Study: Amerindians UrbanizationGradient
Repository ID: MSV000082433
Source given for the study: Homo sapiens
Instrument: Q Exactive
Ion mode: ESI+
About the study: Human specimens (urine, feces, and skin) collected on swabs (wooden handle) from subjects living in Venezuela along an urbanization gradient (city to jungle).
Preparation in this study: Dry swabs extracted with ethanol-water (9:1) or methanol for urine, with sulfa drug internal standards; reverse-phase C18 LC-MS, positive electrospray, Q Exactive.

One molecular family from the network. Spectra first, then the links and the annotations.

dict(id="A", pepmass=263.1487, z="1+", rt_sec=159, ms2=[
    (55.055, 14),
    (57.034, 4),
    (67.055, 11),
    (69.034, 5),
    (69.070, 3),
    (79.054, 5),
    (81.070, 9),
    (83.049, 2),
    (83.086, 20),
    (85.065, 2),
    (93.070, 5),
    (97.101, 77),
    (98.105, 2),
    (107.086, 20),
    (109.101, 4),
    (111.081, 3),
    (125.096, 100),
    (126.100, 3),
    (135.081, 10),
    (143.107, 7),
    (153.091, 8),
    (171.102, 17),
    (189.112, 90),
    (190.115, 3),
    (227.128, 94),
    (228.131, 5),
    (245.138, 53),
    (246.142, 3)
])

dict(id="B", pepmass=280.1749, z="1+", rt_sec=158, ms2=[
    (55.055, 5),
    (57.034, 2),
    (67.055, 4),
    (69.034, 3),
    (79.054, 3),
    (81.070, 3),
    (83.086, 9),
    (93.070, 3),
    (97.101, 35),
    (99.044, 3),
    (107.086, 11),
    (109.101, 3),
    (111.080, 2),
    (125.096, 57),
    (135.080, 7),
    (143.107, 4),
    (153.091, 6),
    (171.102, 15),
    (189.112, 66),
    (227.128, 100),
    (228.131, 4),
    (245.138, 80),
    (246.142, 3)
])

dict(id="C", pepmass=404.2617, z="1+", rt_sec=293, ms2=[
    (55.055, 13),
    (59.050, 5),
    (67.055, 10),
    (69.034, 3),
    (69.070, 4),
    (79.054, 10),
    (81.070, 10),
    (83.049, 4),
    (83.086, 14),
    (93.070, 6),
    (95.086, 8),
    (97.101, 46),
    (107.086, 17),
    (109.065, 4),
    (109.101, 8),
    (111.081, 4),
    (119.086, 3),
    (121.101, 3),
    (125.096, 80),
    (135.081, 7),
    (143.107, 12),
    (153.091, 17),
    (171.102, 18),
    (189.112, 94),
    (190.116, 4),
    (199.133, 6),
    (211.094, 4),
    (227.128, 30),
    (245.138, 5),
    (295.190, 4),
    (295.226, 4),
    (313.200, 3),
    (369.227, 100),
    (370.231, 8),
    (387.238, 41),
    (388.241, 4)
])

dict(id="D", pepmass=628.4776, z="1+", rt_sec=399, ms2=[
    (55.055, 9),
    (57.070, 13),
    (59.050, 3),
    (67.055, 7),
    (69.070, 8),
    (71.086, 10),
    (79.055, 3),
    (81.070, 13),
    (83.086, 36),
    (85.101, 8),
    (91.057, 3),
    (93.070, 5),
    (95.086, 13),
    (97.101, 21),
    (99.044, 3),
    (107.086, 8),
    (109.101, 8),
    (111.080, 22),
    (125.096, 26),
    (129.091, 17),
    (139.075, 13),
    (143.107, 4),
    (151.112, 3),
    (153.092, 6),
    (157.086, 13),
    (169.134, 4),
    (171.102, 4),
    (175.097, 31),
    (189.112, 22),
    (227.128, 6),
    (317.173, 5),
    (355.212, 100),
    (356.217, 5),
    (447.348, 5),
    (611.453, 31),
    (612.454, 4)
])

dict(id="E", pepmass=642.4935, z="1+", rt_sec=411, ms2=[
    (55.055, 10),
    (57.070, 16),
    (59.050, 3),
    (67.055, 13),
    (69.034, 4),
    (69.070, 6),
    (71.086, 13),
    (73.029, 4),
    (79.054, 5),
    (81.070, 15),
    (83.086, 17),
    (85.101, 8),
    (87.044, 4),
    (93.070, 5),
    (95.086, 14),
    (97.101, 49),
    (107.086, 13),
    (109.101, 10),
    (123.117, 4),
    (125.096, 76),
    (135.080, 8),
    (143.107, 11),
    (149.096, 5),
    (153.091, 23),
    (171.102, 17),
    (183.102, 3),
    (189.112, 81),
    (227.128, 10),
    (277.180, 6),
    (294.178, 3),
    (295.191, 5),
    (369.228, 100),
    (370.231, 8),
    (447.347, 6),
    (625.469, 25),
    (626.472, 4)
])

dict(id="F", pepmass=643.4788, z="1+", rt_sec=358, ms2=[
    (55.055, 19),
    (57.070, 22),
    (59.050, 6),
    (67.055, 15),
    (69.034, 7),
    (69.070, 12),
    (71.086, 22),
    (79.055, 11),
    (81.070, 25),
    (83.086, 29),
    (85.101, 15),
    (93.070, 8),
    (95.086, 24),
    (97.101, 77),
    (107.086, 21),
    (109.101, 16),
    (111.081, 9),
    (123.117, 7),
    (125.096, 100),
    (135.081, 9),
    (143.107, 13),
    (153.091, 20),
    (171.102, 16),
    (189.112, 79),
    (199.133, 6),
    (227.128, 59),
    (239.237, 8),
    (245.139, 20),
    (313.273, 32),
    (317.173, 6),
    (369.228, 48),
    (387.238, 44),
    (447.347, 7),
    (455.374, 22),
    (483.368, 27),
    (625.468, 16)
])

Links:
A to B: +17.026, +H3N
B to C: +124.087, +C8H12O
C to E: +238.232, +C16H30O
D to E: +14.016, +CH2
E to F: +0.985, +O -HN

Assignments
A: The precursor loses H2O (water) to 245.138, H4O2 (two waters) to 227.128, C3H6O2 (methyl acetate or propionic acid) to 189.112. Level 3: C12H22O6 | [M+H]+ | MG 9:1;O2 or isomer. Compound class: monoacylglycerol.
B: Fragment formulas: 245.138 C12H21O5+, 227.128 C12H19O4+, 189.112 C9H17O4+. Ion C12H26NO6+, likely [M+NH4]+ of C12H22O6; structure open. Confidence 1.00.
C: Ion C20H38NO7+, likely [M+NH4]+ of C20H34O7; structure open.
E: Ion C36H68NO8+, likely [M+NH4]+ of C36H64O8; structure open. This ion alone may not settle the call.
D: Formula only (level 4): C35H62O8, [M+NH4]+.
F: Assigned ions: 227.128 C12H19O4+, 189.112 C9H17O4+, 97.101 C7H13+. Ion C36H67O9+, likely [M+H]+ of C36H66O9; structure open. Confidence 0.99.
